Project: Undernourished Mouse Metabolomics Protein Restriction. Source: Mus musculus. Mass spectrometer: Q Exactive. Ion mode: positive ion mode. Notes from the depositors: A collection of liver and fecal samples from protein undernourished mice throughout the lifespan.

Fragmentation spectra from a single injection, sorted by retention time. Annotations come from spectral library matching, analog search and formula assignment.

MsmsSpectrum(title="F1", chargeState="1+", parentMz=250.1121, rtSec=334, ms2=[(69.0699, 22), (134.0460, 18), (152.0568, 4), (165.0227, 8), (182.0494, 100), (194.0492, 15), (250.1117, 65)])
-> The ion is C11H16N5S+.
Assigned peaks: 250.1117: precursor; 194.0492: C7H8N5S+ (C4H8 lost); 182.0494: C6H8N5S+ (C5H8 lost); 165.0227: C6H5N4S+ (C5H11N lost); 134.0460: C5H4N5+ (C6H12S lost); 69.0699: C5H9+ (C6H7N5S lost)

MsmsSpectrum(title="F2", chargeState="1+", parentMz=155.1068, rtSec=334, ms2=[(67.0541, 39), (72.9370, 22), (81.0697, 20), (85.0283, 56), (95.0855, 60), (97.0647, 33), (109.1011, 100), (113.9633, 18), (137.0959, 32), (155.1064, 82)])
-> C9H15O2+; most likely C9H14O2 as [M+H]+. No structure assigned.
Possible structures for C9H14O2 [M+H]+ (probability): 0.10 non-6-ene-2,4-dione, CCC=CCC(=O)CC(C)=O; 0.04 4-Oxo-2-nonenal, CCCCCC(=O)C=CC=O; 0.86 not listed
Assigned peaks: 155.1064: precursor; 137.0959: C9H13O+ (H2O lost); 109.1011: C8H13+ (CH2O2 lost); 97.0647: C6H9O+ (C3H6O lost); 95.0855: C7H11+ (C2H4O2 lost); 85.0283: C4H5O2+ (C5H10 lost); 81.0697: C6H9+ (C3H6O2 lost); 67.0541: C5H7+ (C4H8O2 lost)

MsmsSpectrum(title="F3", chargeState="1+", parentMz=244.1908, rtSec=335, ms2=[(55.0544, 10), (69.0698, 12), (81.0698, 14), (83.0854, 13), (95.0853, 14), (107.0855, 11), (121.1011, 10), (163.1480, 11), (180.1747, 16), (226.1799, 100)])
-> C13H26NO3+; most likely C13H25NO3 as [M+H]+. No structure assigned. Likely class: Fatty Acyls.
Possible structures for C13H25NO3 [M+H]+ (probability): 0.21 13-amino-13-oxotridecanoic acid, NC(=O)CCCCCCCCCCCC(=O)O (in silico); 0.79 not listed
Assigned peaks: 226.1799: C13H24NO2+ (H2O lost); 180.1747: C12H22N+ (CH2O2 + H2O lost); 163.1480: C12H19+ (CH7NO3 lost); 121.1011: C9H13+ (C4H13NO3 lost); 107.0855: C8H11+ (C5H15NO3 lost); 95.0853: C7H11+ (C6H15NO3 lost); 83.0854: C6H11+ (C7H15NO3 lost); 81.0698: C6H9+ (C7H17NO3 lost); 69.0698: C5H9+ (C8H17NO3 lost); 55.0544: C4H7+ (C9H19NO3 lost)

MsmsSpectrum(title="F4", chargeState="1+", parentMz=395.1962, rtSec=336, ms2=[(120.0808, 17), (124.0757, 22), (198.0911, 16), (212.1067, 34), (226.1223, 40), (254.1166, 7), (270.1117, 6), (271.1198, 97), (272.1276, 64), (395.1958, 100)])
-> The ion is C23H27N2O4+. Another ion of the same compound would help confirm this.
Assigned peaks: 395.1958: precursor; 272.1276: C16H18NO3+ (C7H9NO lost); 271.1198: C16H17NO3+•; 270.1117: C16H16NO3+ (C7H11NO lost); 254.1166: C16H16NO2+ (C7H11NO2 lost); 226.1223: C15H16NO+ (C8H11NO3 lost); 212.1067: C14H14NO+ (C9H13NO3 lost); 198.0911: C13H12NO+ (C10H15NO3 lost); 124.0757: C7H10NO+; 120.0808: C8H10N+

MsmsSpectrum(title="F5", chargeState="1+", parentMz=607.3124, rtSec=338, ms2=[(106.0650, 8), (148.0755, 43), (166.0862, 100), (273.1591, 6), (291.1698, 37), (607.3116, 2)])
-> The ion is C33H43N4O7+. Likely class: Tetrapyrroles and derivatives.
Assigned peaks: 607.3116: precursor; 291.1698: C16H23N2O3+; 273.1591: C16H21N2O2+; 166.0862: C9H12NO2+; 148.0755: C9H10NO+; 106.0650: C7H8N+

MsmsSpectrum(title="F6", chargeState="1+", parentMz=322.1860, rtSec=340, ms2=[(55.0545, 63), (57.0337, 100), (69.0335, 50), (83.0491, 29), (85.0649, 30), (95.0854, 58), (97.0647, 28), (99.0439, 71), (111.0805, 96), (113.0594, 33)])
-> C14H28NO7+; most likely C14H24O7 as [M+NH4]+. No structure assigned.
Possible structures for C14H24O7 [M+NH4]+ (probability): 0.07 OCC(COCC1CO1)(COCC1CO1)COCC1CO1; 0.03 1,2,4-tris(oxiran-2-ylmethoxy)pentan-3-ol, CC(OCC1CO1)C(O)C(COCC1CO1)OCC1CO1; 0.90 not listed
Assigned peaks: 113.0594: C6H9O2+; 111.0805: C7H11O+; 99.0439: C5H7O2+; 97.0647: C6H9O+; 95.0854: C7H11+; 85.0649: C5H9O+; 83.0491: C5H7O+; 69.0335: C4H5O+; 57.0337: C3H5O+; 55.0545: C4H7+

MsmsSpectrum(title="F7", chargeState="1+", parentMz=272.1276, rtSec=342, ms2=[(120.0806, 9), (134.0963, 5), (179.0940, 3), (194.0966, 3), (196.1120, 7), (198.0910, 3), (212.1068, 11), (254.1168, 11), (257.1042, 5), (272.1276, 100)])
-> The ion is C16H18NO3+.
Assigned peaks: 272.1276: precursor; 257.1042: C15H15NO3+•; 254.1168: C16H16NO2+ (H2O lost); 212.1068: C14H14NO+ (C2H4O2 lost); 198.0910: C13H12NO+ (C3H6O2 lost); 196.1120: C14H14N+ (C2H4O3 lost); 194.0966: C14H12N+ (C2H6O3 lost); 179.0940: C10H13NO2+•; 134.0963: C9H12N+ (C7H6O3 lost); 120.0806: C8H10N+ (C8H8O3 lost)

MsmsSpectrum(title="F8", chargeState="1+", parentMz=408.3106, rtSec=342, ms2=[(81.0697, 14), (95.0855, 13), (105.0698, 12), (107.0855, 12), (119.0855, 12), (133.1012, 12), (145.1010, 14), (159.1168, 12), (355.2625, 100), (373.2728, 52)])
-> The ion is C24H42NO4+.
Possible structures for C24H38O4 [M+NH4]+ (probability): 0.37 Apocholic acid, CC(CCC(=O)O)C1CCC2=C3CCC4CC(O)CCC4(C)C3CC(O)C21C; 0.07 7alpha-hydroxy-3-oxo-5beta-cholan-24-oate, CC(CCC(=O)O)C1CCC2C3C(O)CC4CC(=O)CCC4(C)C3CCC12C; 0.56 not listed
Assigned peaks: 373.2728: C24H37O3+ (H2O + NH3 lost); 355.2625: C24H35O2+ (2 H2O + NH3 lost); 159.1168: C12H15+; 145.1010: C11H13+; 133.1012: C10H13+; 119.0855: C9H11+; 107.0855: C8H11+; 105.0698: C8H9+; 95.0855: C7H11+; 81.0697: C6H9+

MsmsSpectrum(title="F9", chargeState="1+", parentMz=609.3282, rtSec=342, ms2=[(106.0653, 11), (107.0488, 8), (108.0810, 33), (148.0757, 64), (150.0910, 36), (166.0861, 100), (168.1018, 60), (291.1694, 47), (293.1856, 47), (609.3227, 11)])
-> The ion is C33H45N4O7+.
Assigned peaks: 609.3227: precursor; 293.1856: C16H25N2O3+; 291.1694: C16H23N2O3+; 168.1018: C9H14NO2+; 166.0861: C9H12NO2+; 150.0910: C9H12NO+; 148.0757: C9H10NO+; 108.0810: C7H10N+; 107.0488: C7H7O+; 106.0653: C7H8N+

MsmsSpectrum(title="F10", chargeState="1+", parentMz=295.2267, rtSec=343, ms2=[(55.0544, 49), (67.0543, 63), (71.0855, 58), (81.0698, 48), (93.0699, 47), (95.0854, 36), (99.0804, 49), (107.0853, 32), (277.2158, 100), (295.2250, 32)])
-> The ion is C18H31O3+.
Assigned peaks: 295.2250: precursor; 277.2158: C18H29O2+ (H2O lost); 107.0853: C8H11+ (C10H20O3 lost); 99.0804: C6H11O+ (C12H20O2 lost); 95.0854: C7H11+; 93.0699: C7H9+; 81.0698: C6H9+; 71.0855: C5H11+; 67.0543: C5H7+; 55.0544: C4H7+

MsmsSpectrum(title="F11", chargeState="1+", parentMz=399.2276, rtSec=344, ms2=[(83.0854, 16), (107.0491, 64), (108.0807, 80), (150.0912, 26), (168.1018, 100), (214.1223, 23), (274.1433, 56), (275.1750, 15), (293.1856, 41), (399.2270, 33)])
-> Best ion formula, uncertain: C23H31N2O4+.
Assigned peaks: 399.2270: precursor; 293.1856: C16H25N2O3+ (C7H6O lost); 275.1750: C16H23N2O2+ (C7H8O2 lost); 274.1433: C16H20NO3+ (C7H11NO lost); 214.1223: C14H16NO+ (C9H15NO3 lost); 168.1018: C9H14NO2+; 150.0912: C9H12NO+; 108.0807: C7H10N+; 107.0491: C7H7O+; 83.0854: C6H11+

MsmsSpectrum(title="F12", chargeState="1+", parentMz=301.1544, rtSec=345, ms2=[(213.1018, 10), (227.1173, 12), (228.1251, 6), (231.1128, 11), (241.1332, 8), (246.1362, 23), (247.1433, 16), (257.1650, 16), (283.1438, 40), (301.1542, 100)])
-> C17H21N2O3+; most likely C17H20N2O3 as [M+H]+. No structure assigned.
Possible structures for C17H20N2O3 [M+H]+ (probability): 0.16 C=CC1=C(C)C(=O)NC1=CC1=NC(C)C(CCC(=O)O)=C1C; 0.06 C=CC1=C(C)C(=Cc2[nH]c(C)c(CCC(=O)O)c2C)NC1=O; 0.78 not listed
Assigned peaks: 301.1542: precursor; 283.1438: C17H19N2O2+ (H2O lost); 257.1650: C16H21N2O+ (CO2 lost); 247.1433: C14H19N2O2+ (C3H2O lost); 246.1362: C14H18N2O2+•; 241.1332: C15H17N2O+ (C2H4O2 lost); 231.1128: C13H15N2O2+ (C4H6O lost); 228.1251: C14H16N2O+•; 227.1173: C14H15N2O+ (C3H6O2 lost); 213.1018: C13H13N2O+ (C4H8O2 lost)

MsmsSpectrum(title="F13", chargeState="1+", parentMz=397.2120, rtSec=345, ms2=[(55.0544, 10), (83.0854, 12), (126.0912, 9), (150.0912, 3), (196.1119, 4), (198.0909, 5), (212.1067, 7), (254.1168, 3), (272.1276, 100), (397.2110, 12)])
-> The ion is C23H29N2O4+.
Assigned peaks: 397.2110: precursor; 272.1276: C16H18NO3+ (C7H11NO lost); 212.1067: C14H14NO+ (C9H15NO3 lost); 198.0909: C13H12NO+ (C10H17NO3 lost); 126.0912: C7H12NO+; 83.0854: C6H11+; 55.0544: C4H7+

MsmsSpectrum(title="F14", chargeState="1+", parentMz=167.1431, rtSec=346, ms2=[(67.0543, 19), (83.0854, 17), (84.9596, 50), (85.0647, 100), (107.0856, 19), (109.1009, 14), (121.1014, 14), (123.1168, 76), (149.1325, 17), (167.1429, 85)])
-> The ion is C11H19O+.
Assigned peaks: 167.1429: precursor; 149.1325: C11H17+ (H2O lost); 123.1168: C9H15+ (C2H4O lost); 121.1014: C9H13+ (C2H6O lost); 109.1009: C8H13+ (C3H6O lost); 107.0856: C8H11+ (C3H8O lost); 85.0647: C5H9O+ (C6H10 lost); 83.0854: C6H11+ (C5H8O lost); 67.0543: C5H7+ (C6H12O lost)

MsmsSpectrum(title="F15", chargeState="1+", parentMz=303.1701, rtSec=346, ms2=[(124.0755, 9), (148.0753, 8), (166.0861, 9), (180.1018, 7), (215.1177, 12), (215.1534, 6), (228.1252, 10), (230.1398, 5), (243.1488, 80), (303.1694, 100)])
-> The ion is C17H23N2O3+.
Assigned peaks: 303.1694: precursor; 243.1488: C15H19N2O+ (C2H4O2 lost); 228.1252: C14H16N2O+•; 215.1534: C14H19N2+ (C3H4O3 lost); 215.1177: C13H15N2O+ (C4H8O2 lost); 180.1018: C10H14NO2+ (C7H9NO lost); 166.0861: C9H12NO2+ (C8H11NO lost); 148.0753: C9H10NO+ (C8H13NO2 lost); 124.0755: C7H10NO+ (C10H13NO2 lost)

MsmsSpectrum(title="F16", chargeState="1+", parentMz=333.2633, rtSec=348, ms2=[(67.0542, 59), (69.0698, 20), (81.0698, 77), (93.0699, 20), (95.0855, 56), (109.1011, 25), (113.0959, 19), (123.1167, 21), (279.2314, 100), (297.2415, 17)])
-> C18H37O5+; most likely C18H36O5 as [M+H]+. No structure assigned.
Possible structures for C18H36O5 [M+H]+ (probability): 0.05 CCCCCC(O)C(O)CC(O)CCCCCCCCC(=O)O (in silico); 0.04 9,10,13-trihydroxystearic acid, CCCCCC(O)CCC(O)C(O)CCCCCCCC(=O)O; 0.03 9,12,13-trihydroxyoctadecanoic acid, CCCCCC(O)C(O)CCC(O)CCCCCCCC(=O)O (in silico); 0.88 not listed
Assigned peaks: 297.2415: C18H33O3+ (2 H2O lost); 279.2314: C18H31O2+ (3 H2O lost); 123.1167: C9H15+; 113.0959: C7H13O+; 109.1011: C8H13+; 95.0855: C7H11+; 93.0699: C7H9+; 81.0698: C6H9+; 69.0698: C5H9+; 67.0542: C5H7+

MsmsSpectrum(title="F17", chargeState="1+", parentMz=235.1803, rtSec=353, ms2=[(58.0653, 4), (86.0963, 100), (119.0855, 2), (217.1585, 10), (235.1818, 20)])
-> C14H23N2O+; most likely C14H22N2O as [M+H]+. No structure assigned.
Assigned peaks: 235.1818: precursor; 86.0963: C5H12N+ (C9H11NO lost)

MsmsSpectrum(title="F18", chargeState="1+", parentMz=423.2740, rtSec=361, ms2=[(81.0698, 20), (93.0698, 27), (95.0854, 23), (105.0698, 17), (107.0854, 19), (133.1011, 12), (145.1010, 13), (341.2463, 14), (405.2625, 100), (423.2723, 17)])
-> The ion is C24H39O6+.
Assigned peaks: 423.2723: precursor; 405.2625: C24H37O5+ (H2O lost); 341.2463: C23H33O2+ (CH6O4 lost); 145.1010: C11H13+; 133.1011: C10H13+; 107.0854: C8H11+; 105.0698: C8H9+; 95.0854: C7H11+; 93.0698: C7H9+; 81.0698: C6H9+

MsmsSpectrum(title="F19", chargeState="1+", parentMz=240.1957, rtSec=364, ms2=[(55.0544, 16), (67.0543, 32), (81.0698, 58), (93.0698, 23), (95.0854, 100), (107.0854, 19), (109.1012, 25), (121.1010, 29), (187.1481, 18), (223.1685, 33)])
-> The ion is C14H26NO2+.
Assigned peaks: 223.1685: C14H23O2+ (NH3 lost); 187.1481: C14H19+ (2 H2O + NH3 lost); 121.1010: C9H13+ (C5H13NO2 lost); 109.1012: C8H13+ (C6H13NO2 lost); 107.0854: C8H11+ (C6H15NO2 lost); 95.0854: C7H11+ (C7H15NO2 lost); 93.0698: C7H9+ (C7H17NO2 lost); 81.0698: C6H9+ (C8H17NO2 lost); 67.0543: C5H7+ (C9H19NO2 lost); 55.0544: C4H7+ (C10H19NO2 lost)

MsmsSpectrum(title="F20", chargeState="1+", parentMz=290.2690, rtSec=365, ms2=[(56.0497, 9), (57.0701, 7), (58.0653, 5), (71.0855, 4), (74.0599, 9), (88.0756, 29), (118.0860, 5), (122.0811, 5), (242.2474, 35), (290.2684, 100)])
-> The ion is C16H36NO3+.
Assigned peaks: 290.2684: precursor; 242.2474: C15H32NO+ (CH4O2 lost); 122.0811: C4H12NO3+ (C12H24 lost); 118.0860: C5H12NO2+ (C11H24O lost); 88.0756: C4H10NO+; 74.0599: C3H8NO+; 71.0855: C5H11+; 58.0653: C3H8N+; 57.0701: C4H9+; 56.0497: C3H6N+

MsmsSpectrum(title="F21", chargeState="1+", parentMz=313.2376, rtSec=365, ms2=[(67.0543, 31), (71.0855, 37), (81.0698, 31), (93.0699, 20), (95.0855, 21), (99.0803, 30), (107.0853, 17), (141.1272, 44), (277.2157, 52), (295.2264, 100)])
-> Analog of FA 18:3;O; mass difference +18.0106, +H2O. Ion formula C18H33O4+. The formula is firmer than the structure.
Assigned peaks: 295.2264: C18H31O3+ (H2O lost); 277.2157: C18H29O2+ (2 H2O lost); 141.1272: C9H17O+ (C9H16O3 lost); 107.0853: C8H11+; 99.0803: C6H11O+; 95.0855: C7H11+; 93.0699: C7H9+; 81.0698: C6H9+; 71.0855: C5H11+; 67.0543: C5H7+

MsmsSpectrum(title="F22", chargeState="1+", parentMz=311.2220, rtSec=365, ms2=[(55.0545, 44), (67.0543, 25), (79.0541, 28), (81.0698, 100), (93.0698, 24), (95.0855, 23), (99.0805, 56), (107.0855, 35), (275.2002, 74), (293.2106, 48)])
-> The ion is C18H31O4+.
Assigned peaks: 293.2106: C18H29O3+ (H2O lost); 275.2002: C18H27O2+ (2 H2O lost); 107.0855: C8H11+; 99.0805: C6H11O+; 95.0855: C7H11+; 93.0698: C7H9+; 81.0698: C6H9+; 79.0541: C6H7+; 67.0543: C5H7+; 55.0545: C4H7+

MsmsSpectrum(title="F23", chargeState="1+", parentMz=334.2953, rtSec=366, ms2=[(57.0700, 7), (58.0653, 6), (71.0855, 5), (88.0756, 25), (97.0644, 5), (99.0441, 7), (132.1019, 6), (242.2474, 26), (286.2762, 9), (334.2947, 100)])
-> The ion is C18H40NO4+. Likely class: Organonitrogen compounds.
Assigned peaks: 334.2947: precursor; 242.2474: C15H32NO+ (C3H8O3 lost); 132.1019: C6H14NO2+; 99.0441: C5H7O2+; 97.0644: C6H9O+; 88.0756: C4H10NO+; 71.0855: C5H11+; 58.0653: C3H8N+; 57.0700: C4H9+

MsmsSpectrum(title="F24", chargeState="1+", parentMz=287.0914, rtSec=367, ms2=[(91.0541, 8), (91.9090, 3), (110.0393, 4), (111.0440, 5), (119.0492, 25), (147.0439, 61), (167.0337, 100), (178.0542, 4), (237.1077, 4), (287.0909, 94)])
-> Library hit: Sakuranetin; C16H14O5; [M+H]+; COc1cc(O)c2c(c1)OC(c1ccc(O)cc1)CC2=O. No standard was run, so an isomer is possible.
Assigned peaks: 287.0909: precursor; 167.0337: C8H7O4+ (C8H8O lost); 147.0439: C9H7O2+ (C7H8O3 lost); 119.0492: C8H7O+ (C8H8O4 lost); 111.0440: C6H7O2+ (C10H8O3 lost); 91.0541: C7H7+ benzyl/tropylium

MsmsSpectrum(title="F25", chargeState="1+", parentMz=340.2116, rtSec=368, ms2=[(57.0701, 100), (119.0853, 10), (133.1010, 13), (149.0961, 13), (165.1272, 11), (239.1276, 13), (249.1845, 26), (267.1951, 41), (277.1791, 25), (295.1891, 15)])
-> The ion is C18H30NO5+.
Assigned peaks: 295.1891: C17H27O4+ (CH3NO lost); 277.1791: C17H25O3+ (CH5NO2 lost); 267.1951: C16H27O3+ (C2H3NO2 lost); 249.1845: C16H25O2+ (C2H5NO3 lost); 239.1276: C13H19O4+ (C5H11NO lost); 165.1272: C11H17O+ (C7H13NO4 lost); 149.0961: C10H13O+ (C8H17NO4 lost); 133.1010: C10H13+; 119.0853: C9H11+; 57.0701: C4H9+

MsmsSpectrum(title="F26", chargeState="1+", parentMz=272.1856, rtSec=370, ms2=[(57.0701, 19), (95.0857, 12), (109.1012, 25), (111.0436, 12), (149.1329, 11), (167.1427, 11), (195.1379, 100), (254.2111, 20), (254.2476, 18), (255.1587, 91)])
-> The ion is C14H26NO4+.
Assigned peaks: 255.1587: C14H23O4+ (NH3 lost); 195.1379: C12H19O2+ (C2H7NO2 lost); 167.1427: C11H19O+ (C3H7NO3 lost); 149.1329: C11H17+ (C3H9NO4 lost); 111.0436: C6H7O2+ (C8H19NO2 lost); 109.1012: C8H13+ (C6H13NO4 lost); 95.0857: C7H11+ (C7H15NO4 lost); 57.0701: C4H9+

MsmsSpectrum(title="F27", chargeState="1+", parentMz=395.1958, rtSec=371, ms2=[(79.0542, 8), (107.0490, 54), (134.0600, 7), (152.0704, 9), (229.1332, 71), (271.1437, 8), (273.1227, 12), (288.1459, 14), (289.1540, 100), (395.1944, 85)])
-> C23H27N2O4+; most likely C23H26N2O4 as [M+H]+. No structure assigned.
Assigned peaks: 395.1944: precursor; 289.1540: C16H21N2O3+ (C7H6O lost); 288.1459: C16H20N2O3+•; 273.1227: C15H17N2O3+ (C8H10O lost); 271.1437: C16H19N2O2+ (C7H8O2 lost); 229.1332: C14H17N2O+ (C9H10O3 lost); 152.0704: C8H10NO2+; 134.0600: C8H8NO+; 107.0490: C7H7O+; 79.0542: C6H7+

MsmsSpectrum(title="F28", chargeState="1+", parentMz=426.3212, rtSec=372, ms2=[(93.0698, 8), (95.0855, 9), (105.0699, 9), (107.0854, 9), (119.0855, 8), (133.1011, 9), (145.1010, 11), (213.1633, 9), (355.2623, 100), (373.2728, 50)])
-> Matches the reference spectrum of cholic acid. Formula C24H40O5, ion [M+NH4]+, structure CC(CCC(=O)O)C1CCC2C3C(O)CC4CC(O)CCC4(C)C3CC(O)C12C.
Assigned peaks: 373.2728: C24H37O3+ (2 H2O + NH3 lost); 355.2623: C24H35O2+ (H9NO3 lost); 213.1633: C16H21+; 145.1010: C11H13+; 133.1011: C10H13+; 119.0855: C9H11+; 107.0854: C8H11+; 105.0699: C8H9+; 95.0855: C7H11+; 93.0698: C7H9+

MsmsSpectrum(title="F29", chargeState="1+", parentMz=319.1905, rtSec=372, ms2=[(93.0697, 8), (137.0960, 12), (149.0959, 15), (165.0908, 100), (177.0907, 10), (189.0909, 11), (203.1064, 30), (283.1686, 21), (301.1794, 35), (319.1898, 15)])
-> The ion is C19H27O4+.
Assigned peaks: 319.1898: precursor; 301.1794: C19H25O3+ (H2O lost); 283.1686: C19H23O2+ (2 H2O lost); 203.1064: C13H15O2+ (C6H12O2 lost); 189.0909: C12H13O2+ (C7H14O2 lost); 177.0907: C11H13O2+ (C8H14O2 lost); 165.0908: C10H13O2+ (C9H14O2 lost); 149.0959: C10H13O+ (C9H14O3 lost); 137.0960: C9H13O+ (C10H14O3 lost); 93.0697: C7H9+

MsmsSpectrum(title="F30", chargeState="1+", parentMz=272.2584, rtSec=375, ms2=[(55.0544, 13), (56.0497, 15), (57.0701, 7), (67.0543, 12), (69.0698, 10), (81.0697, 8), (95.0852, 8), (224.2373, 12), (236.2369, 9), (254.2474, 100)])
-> Level 3: related to SPB 17:1;O2, with -CH2 (-14.0157 Da). That gives C16H33NO2 ([M+H]+). Suggests one CH2 fewer (demethylated form or lower homolog). The scaffold is a hypothesis.
Assigned peaks: 254.2474: C16H32NO+ (H2O lost); 236.2369: C16H30N+ (2 H2O lost); 224.2373: C15H30N+ (CH4O2 lost); 95.0852: C7H11+ (C9H23NO2 lost); 81.0697: C6H9+ (C10H25NO2 lost); 69.0698: C5H9+; 67.0543: C5H7+; 57.0701: C4H9+; 56.0497: C3H6N+; 55.0544: C4H7+

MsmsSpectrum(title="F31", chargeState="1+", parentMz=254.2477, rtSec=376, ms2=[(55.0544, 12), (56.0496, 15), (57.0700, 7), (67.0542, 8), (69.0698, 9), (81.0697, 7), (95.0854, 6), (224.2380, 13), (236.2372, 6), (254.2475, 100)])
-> The ion is C16H32NO+. Co-elutes with F30, which gives this ion as a fragment: possibly formed in the source.
Assigned peaks: 254.2475: precursor; 236.2372: C16H30N+ (H2O lost); 224.2380: C15H30N+ (CH2O lost); 95.0854: C7H11+ (C9H21NO lost); 81.0697: C6H9+ (C10H23NO lost); 69.0698: C5H9+ (C11H23NO lost); 67.0542: C5H7+ (C11H25NO lost); 57.0700: C4H9+ (C12H23NO lost); 56.0496: C3H6N+ (C13H26O lost); 55.0544: C4H7+ (C12H25NO lost)

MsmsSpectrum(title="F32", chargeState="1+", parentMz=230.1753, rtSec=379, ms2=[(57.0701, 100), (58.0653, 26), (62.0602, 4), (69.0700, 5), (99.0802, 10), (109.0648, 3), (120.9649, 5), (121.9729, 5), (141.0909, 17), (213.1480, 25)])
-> The ion is C12H24NO3+.
Assigned peaks: 213.1480: C12H21O3+ (NH3 lost); 141.0909: C8H13O2+ (C4H11NO lost); 99.0802: C6H11O+ (C6H13NO2 lost); 69.0700: C5H9+ (C7H15NO3 lost); 57.0701: C4H9+ (C8H15NO3 lost)

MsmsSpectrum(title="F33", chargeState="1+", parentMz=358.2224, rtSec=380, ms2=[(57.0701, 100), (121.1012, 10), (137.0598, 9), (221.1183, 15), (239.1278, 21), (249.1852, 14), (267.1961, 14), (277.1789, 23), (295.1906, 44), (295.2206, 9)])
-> C18H32NO6+; most likely C18H28O6 as [M+NH4]+. No structure assigned.
Assigned peaks: 295.1906: C17H27O4+ (CH5NO2 lost); 277.1789: C17H25O3+ (CH7NO3 lost); 267.1961: C16H27O3+ (C2H5NO3 lost); 249.1852: C16H25O2+ (C2H7NO4 lost); 239.1278: C13H19O4+ (C5H13NO2 lost); 137.0598: C8H9O2+; 121.1012: C9H13+; 57.0701: C4H9+

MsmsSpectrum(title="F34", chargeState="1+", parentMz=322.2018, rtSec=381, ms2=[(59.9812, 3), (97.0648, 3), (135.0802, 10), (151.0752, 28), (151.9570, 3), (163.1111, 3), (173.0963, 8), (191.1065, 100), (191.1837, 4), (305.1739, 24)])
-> The ion is C18H28NO4+.
Assigned peaks: 305.1739: C18H25O4+ (NH3 lost); 191.1065: C12H15O2+ (C6H13NO2 lost); 173.0963: C12H13O+ (C6H15NO3 lost); 151.0752: C9H11O2+ (C9H17NO2 lost); 135.0802: C9H11O+ (C9H17NO3 lost)

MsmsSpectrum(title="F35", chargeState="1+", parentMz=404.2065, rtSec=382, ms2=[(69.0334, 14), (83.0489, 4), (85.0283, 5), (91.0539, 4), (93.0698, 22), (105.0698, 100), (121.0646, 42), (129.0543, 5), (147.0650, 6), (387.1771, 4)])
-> C22H30NO6+; most likely C22H26O6 as [M+NH4]+. No structure assigned.
Possible structures for C22H26O6 [M+NH4]+ (probability): 0.47 Cc1ccc(C2OC3COC(c4ccc(C)cc4)OC3C(C(O)CO)O2)cc1; 0.09 Cc1ccc(C2OCC(C(O)C(O)C3COC(c4ccc(C)cc4)O3)O2)cc1; 0.04 Cc1ccccc1C1OC2COC(c3ccccc3C)OC2C(C(O)CO)O1; 0.03 Cc1ccc(C2OCC(C3OC(c4ccc(C)cc4)OC3C(O)CO)O2)cc1; 0.37 not listed
Assigned peaks: 147.0650: C6H11O4+; 129.0543: C6H9O3+; 121.0646: C8H9O+; 105.0698: C8H9+; 93.0698: C7H9+; 91.0539: C7H7+; 85.0283: C4H5O2+; 83.0489: C5H7O+; 69.0334: C4H5O+

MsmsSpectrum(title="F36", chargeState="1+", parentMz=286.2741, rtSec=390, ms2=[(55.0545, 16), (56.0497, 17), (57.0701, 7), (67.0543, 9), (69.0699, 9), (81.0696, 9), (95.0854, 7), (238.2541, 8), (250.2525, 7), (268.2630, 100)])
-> C17H36NO2+; most likely C17H35NO2 as [M+H]+. No structure assigned. Likely class: Organooxygen compounds.
Assigned peaks: 268.2630: C17H34NO+ (H2O lost); 250.2525: C17H32N+ (2 H2O lost); 95.0854: C7H11+ (C10H25NO2 lost); 81.0696: C6H9+; 69.0699: C5H9+; 67.0543: C5H7+; 57.0701: C4H9+; 56.0497: C3H6N+; 55.0545: C4H7+

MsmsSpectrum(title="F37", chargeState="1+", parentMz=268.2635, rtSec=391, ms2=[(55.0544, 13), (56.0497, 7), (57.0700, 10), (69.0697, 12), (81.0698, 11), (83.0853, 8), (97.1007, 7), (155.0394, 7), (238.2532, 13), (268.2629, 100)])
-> The ion is C17H34NO+. Co-elutes with F36, which gives this ion as a fragment: possibly formed in the source.
Assigned peaks: 268.2629: precursor; 238.2532: C16H32N+ (CH2O lost); 97.1007: C7H13+ (C10H21NO lost); 83.0853: C6H11+ (C11H23NO lost); 81.0698: C6H9+ (C11H25NO lost); 69.0697: C5H9+ (C12H25NO lost); 57.0700: C4H9+; 56.0497: C3H6N+; 55.0544: C4H7+

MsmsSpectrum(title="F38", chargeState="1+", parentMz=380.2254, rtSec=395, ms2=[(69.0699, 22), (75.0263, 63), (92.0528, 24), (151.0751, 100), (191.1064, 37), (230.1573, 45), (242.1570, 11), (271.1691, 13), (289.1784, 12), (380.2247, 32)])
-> C21H34NO3S+; most likely C21H33NO3S as [M+H]+. No structure assigned.
Possible structures for C21H33NO3S [M+H]+ (probability): 0.21 CSCCNC(=O)C(C)CCCC1(C)CCc2cc(O)c(C)c(C)c2O1 (in silico); 0.79 not listed
Assigned peaks: 380.2247: precursor; 289.1784: C18H25O3+ (C3H9NS lost); 271.1691: C18H23O2+ (C3H11NOS lost); 242.1570: C13H24NOS+ (C8H10O2 lost); 230.1573: C12H24NOS+ (C9H10O2 lost); 191.1064: C12H15O2+ (C9H19NOS lost); 151.0751: C9H11O2+; 92.0528: C3H10NS+; 75.0263: C3H7S+; 69.0699: C5H9+
